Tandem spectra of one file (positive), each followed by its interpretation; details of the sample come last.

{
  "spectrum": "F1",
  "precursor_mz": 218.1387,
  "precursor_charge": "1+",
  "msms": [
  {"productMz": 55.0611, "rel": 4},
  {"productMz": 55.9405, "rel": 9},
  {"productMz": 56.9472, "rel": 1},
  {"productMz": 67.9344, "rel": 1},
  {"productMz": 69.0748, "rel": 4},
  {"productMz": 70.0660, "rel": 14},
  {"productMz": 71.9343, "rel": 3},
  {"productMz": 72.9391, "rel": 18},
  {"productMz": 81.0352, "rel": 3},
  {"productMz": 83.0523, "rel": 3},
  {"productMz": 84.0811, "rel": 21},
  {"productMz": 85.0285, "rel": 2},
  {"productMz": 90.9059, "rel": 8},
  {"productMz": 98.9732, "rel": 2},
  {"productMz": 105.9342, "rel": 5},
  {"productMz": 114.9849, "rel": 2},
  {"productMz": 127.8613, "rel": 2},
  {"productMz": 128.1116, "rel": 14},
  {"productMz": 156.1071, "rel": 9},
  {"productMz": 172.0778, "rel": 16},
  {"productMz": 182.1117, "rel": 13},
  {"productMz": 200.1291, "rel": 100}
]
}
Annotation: Ion formula C10H20NO4+; adduct and structure open. Estimated probability 0.99. It comes off at 40.4 min.
Fragment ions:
  70.0660 C4H8N+ (C6H12O4 lost)
  84.0811 C5H10N+ (C5H10O4 lost)
  200.1291 C10H18NO3+ (H2O lost)

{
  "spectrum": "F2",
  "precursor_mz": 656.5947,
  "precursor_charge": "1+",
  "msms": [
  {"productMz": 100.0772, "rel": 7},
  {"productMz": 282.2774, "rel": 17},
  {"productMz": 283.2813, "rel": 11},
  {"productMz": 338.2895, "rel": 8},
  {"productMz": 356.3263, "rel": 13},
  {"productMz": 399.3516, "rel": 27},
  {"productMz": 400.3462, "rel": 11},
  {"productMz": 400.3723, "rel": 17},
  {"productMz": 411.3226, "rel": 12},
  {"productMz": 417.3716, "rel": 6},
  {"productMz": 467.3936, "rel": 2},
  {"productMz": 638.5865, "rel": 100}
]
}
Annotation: C43H78NO3+ fits the precursor and fragments; [M+H]+ of C43H77NO3. Structure not assigned. It comes off at 37.6 min.
Fragment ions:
  282.2774 C18H36NO+
  399.3516 C27H45NO+•
  400.3723 C28H48O+•
  417.3716 C28H49O2+
  638.5865 C43H76NO2+ (H2O lost)

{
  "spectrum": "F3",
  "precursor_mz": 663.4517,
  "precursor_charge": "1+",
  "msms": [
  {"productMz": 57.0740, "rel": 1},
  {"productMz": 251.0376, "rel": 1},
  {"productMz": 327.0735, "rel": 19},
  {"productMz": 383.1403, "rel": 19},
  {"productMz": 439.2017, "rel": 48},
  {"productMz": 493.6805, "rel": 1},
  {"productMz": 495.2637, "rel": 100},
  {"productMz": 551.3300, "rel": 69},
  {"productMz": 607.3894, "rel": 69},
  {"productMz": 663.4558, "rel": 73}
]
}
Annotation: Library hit: Tris(2,4-di-tert-butylphenyl)phosphate; C42H63O4P; [M+H]+; CC(C)(C)c1ccc(OP(=O)(Oc2ccc(C(C)(C)C)cc2C(C)(C)C)Oc2ccc(C(C)(C)C)cc2C(C)(C)C)c(C(C)(C)C)c1. Class: Organic acids and derivatives > Organic phosphoric acids and derivatives. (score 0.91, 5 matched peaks). It comes off at 37.1 min.
Fragment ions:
  383.1403 C22H24O4P+
  439.2017 C26H32O4P+
  495.2637 C30H40O4P+ (C12H24 lost)
  551.3300 C34H48O4P+ (C8H16 lost)
  607.3894 C38H56O4P+ (C4H8 lost)
  663.4558 C42H64O4P+ (precursor)

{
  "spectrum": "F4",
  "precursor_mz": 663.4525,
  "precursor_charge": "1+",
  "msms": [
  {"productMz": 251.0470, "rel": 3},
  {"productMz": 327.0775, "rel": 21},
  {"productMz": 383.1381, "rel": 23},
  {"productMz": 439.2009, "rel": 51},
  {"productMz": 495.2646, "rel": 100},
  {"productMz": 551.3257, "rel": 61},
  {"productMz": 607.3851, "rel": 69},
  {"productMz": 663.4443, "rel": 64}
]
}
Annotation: Putatively Tris(2,4-di-tert-butylphenyl)phosphate (C42H63O4P, [M+H]+): CC(C)(C)c1ccc(OP(=O)(Oc2ccc(C(C)(C)C)cc2C(C)(C)C)Oc2ccc(C(C)(C)C)cc2C(C)(C)C)c(C(C)(C)C)c1. Class: Organic acids and derivatives / Organic phosphoric acids and derivatives. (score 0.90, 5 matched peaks). It comes off at 37.1 min.
Fragment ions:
  439.2009 C26H32O4P+
  495.2646 C30H40O4P+ (C12H24 lost)
  551.3257 C34H48O4P+ (C8H16 lost)

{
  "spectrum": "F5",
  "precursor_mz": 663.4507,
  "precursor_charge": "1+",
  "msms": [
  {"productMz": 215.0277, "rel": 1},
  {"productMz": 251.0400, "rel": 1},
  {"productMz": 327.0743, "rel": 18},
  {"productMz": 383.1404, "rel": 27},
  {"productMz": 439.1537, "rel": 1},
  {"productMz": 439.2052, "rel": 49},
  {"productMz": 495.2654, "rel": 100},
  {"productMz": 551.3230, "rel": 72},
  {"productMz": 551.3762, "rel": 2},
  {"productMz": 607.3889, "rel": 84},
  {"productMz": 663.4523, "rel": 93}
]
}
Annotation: Neutral formula C42H63O4P ([M+H]+); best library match Tris(2,4-di-tert-butylphenyl)phosphate, SMILES CC(C)(C)c1ccc(OP(=O)(Oc2ccc(C(C)(C)C)cc2C(C)(C)C)Oc2ccc(C(C)(C)C)cc2C(C)(C)C)c(C(C)(C)C)c1. (Organic phosphoric acids and derivatives). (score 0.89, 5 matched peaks). It comes off at 37.0 min.
Fragment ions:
  383.1404 C22H24O4P+
  439.2052 C26H32O4P+
  495.2654 C30H40O4P+ (C12H24 lost)
  607.3889 C38H56O4P+ (C4H8 lost)
  663.4523 C42H64O4P+ (precursor)

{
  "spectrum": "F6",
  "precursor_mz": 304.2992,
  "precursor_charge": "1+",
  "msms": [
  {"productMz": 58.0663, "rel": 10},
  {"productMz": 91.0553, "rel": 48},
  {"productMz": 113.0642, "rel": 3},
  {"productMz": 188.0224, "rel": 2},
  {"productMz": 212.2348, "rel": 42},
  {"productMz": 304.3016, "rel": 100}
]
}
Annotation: [M]+ of C21H38N: Benzododecinium, CCCCCCCCCCCC[N+](C)(C)Cc1ccccc1, or an isomer much like it. Class: Benzene and substituted derivatives. Estimated probability 0.97. It comes off at 36.2 min.
Fragment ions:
  58.0663 C3H8N+
  91.0553 C7H7+
  304.3016 C21H38N+ (precursor)
Possible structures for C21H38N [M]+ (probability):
  Benzododecinium, CCCCCCCCCCCC[N+](C)(C)Cc1ccccc1 0.97
  not listed 0.03

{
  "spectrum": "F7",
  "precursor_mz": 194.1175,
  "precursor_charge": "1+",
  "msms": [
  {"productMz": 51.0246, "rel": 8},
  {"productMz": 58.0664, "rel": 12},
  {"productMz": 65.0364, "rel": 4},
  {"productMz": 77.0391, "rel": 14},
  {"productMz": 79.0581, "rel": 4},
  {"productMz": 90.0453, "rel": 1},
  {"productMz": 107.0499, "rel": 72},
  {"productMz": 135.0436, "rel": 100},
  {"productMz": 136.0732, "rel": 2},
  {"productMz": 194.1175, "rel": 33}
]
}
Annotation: Ion formula C11H16NO2+; adduct and structure open. Estimated probability 1.00. It comes off at 36.7 min.
Fragment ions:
  77.0391 C6H5+ (C5H11NO2 lost)
  107.0499 C7H7O+ (C4H9NO lost)
  135.0436 C8H7O2+ (C3H9N lost)
  194.1175 C11H16NO2+ (precursor)
Possible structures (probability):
  (4-carboxyphenyl)methyl-trimethylazanium, C[N+](C)(C)Cc1ccc(C(=O)O)cc1 as [M]+ 0.14
  2-phenyl-2-(trimethylazaniumyl)acetate, C[N+](C)(C)C(C(=O)[O-])c1ccccc1 as [M+H]+ 0.03
  C[N+](C)(C)CC(=O)c1ccc(O)cc1 as [M]+ (in silico) 0.03
  not listed 0.80

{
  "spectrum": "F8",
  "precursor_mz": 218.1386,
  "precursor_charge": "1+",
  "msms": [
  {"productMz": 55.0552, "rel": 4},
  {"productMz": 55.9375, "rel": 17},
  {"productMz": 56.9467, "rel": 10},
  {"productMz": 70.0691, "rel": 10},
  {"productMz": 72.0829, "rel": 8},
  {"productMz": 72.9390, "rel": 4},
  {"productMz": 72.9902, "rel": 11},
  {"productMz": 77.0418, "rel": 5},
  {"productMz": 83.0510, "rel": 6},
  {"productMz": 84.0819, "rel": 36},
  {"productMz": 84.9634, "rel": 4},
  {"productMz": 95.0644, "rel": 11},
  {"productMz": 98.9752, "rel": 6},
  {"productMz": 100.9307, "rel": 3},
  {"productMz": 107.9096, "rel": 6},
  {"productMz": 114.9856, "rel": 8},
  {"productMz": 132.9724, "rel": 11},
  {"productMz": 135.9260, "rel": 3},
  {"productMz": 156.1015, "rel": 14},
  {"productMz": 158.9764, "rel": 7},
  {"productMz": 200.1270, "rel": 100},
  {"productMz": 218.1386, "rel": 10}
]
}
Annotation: Ion formula C10H20NO4+; adduct and structure open. Estimated probability 0.99. It comes off at 40.4 min.
Fragment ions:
  55.0552 C4H7+ (C6H13NO4 lost)
  84.0819 C5H10N+ (C5H10O4 lost)
  156.1015 C8H14NO2+ (C2H6O2 lost)
  200.1270 C10H18NO3+ (H2O lost)
  218.1386 C10H20NO4+ (precursor)

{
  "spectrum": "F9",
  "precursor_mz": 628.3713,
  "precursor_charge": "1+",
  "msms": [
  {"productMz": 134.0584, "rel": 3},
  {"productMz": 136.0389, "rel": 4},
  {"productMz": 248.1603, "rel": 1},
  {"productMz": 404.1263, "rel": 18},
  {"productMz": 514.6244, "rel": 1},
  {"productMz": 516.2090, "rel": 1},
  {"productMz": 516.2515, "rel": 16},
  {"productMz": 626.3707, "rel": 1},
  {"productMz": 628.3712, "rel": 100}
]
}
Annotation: Putatively Bemotrizinol (C38H49N3O5, [M+H]+): CCCCC(CC)COc1ccc(-c2nc(-c3ccc(OC)cc3)nc(-c3ccc(OCC(CC)CCCC)cc3O)n2)c(O)c1. Belongs to Phenol ethers. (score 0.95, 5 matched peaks). It comes off at 37.5 min.
Fragment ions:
  136.0389 C7H6NO2+
  248.1603 C10H22N3O4+
  404.1263 C22H18N3O5+
  516.2515 C30H34N3O5+ (C8H16 lost)
  628.3712 C38H50N3O5+ (precursor)

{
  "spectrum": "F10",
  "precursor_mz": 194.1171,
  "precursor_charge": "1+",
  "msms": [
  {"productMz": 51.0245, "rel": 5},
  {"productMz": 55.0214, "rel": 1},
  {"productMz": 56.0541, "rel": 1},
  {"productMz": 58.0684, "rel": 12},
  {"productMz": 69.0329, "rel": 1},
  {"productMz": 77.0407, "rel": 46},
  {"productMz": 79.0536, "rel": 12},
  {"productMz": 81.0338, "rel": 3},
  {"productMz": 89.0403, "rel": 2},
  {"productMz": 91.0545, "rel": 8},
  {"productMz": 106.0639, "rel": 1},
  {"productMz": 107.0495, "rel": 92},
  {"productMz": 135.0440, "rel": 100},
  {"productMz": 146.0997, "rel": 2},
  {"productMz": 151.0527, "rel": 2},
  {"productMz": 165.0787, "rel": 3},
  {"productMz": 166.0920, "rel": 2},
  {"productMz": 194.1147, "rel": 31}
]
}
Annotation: Ion formula C11H16NO2+; adduct and structure open. Estimated probability 1.00. It comes off at 40.0 min.
Fragment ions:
  79.0536 C6H7+ (C5H9NO2 lost)
  91.0545 C7H7+ (C4H9NO2 lost)
  107.0495 C7H7O+ (C4H9NO lost)
  135.0440 C8H7O2+ (C3H9N lost)

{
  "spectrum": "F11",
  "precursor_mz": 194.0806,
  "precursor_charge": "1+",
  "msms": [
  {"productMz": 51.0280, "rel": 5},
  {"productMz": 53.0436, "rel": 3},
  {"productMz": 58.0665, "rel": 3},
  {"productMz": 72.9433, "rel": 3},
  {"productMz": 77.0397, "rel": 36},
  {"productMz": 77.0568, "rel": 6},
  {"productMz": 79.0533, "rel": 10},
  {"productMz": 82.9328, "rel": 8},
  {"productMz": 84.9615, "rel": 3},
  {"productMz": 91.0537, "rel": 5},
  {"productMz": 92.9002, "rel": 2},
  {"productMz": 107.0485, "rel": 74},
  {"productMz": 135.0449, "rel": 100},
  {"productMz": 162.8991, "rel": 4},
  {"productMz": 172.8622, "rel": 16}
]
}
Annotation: Ion formula C10H12NO3+; adduct and structure open. Estimated probability 1.00. It comes off at 40.5 min.
Fragment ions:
  77.0397 C6H5+ (C4H7NO3 lost)
  79.0533 C6H7+ (C4H5NO3 lost)
  91.0537 C7H7+ (C3H5NO3 lost)
  107.0485 C7H7O+ (C3H5NO2 lost)
  135.0449 C8H7O2+ (C2H5NO lost)

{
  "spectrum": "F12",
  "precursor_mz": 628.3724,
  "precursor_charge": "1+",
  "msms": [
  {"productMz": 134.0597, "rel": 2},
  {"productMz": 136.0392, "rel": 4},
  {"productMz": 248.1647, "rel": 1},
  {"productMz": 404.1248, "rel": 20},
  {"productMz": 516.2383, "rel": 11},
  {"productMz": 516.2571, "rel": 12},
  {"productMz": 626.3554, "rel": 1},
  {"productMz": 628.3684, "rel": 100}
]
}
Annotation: [M+H]+ of C38H49N3O5. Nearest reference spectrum Bemotrizinol, CCC(CCCC)COc1ccc(-c2nc(-c3ccc(OC)cc3)nc(-c3ccc(OCC(CC)CCCC)cc3O)n2)c(O)c1; the fit is partial, so an isomer is as likely. Compound class: Benzenoids > Phenol ethers. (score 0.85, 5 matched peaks). It comes off at 37.5 min.
Fragment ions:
  134.0597 C8H8NO+
  136.0392 C7H6NO2+
  248.1647 C15H22NO2+
  404.1248 C22H18N3O5+
  628.3684 C38H50N3O5+ (precursor)

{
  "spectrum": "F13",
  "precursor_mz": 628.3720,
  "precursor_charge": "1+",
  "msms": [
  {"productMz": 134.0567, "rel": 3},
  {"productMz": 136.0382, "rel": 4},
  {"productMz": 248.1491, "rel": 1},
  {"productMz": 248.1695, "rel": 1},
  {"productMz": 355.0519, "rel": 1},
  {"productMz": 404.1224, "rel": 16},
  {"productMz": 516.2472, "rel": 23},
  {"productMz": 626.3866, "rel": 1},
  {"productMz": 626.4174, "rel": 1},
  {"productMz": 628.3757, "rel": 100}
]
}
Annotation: [M+H]+, C38H49N3O5, CCCCC(CC)COc1ccc(-c2nc(-c3ccc(OC)cc3)nc(-c3ccc(OCC(CC)CCCC)cc3O)n2)c(O)c1, Bemotrizinol [level 2]. (Phenol ethers). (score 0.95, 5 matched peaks). It comes off at 37.4 min.
Fragment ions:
  134.0567 C3H8N3O3+
  404.1224 C22H18N3O5+
  516.2472 C30H34N3O5+ (C8H16 lost)
  628.3757 C38H50N3O5+ (precursor)

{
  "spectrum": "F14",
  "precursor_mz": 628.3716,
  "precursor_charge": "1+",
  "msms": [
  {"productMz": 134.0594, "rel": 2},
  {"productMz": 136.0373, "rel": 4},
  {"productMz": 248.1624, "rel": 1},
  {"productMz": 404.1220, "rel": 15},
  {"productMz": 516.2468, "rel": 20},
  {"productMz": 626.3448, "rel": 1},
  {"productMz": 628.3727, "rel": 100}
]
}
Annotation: Neutral formula C38H49N3O5 ([M+H]+); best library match Bemotrizinol, SMILES CCCCC(CC)COc1ccc(-c2nc(-c3ccc(OC)cc3)nc(-c3ccc(OCC(CC)CCCC)cc3O)n2)c(O)c1. Class: Benzenoids / Phenol ethers. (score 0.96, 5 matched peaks). It comes off at 37.3 min.
Fragment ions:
  134.0594 C8H8NO+
  404.1220 C22H18N3O5+
  516.2468 C30H34N3O5+ (C8H16 lost)
  628.3727 C38H50N3O5+ (precursor)

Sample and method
Source given for the study: vinegar
Instrument: Agilent 5977B,  TripleTOF5600
Material: commercial vinegar
Dataset: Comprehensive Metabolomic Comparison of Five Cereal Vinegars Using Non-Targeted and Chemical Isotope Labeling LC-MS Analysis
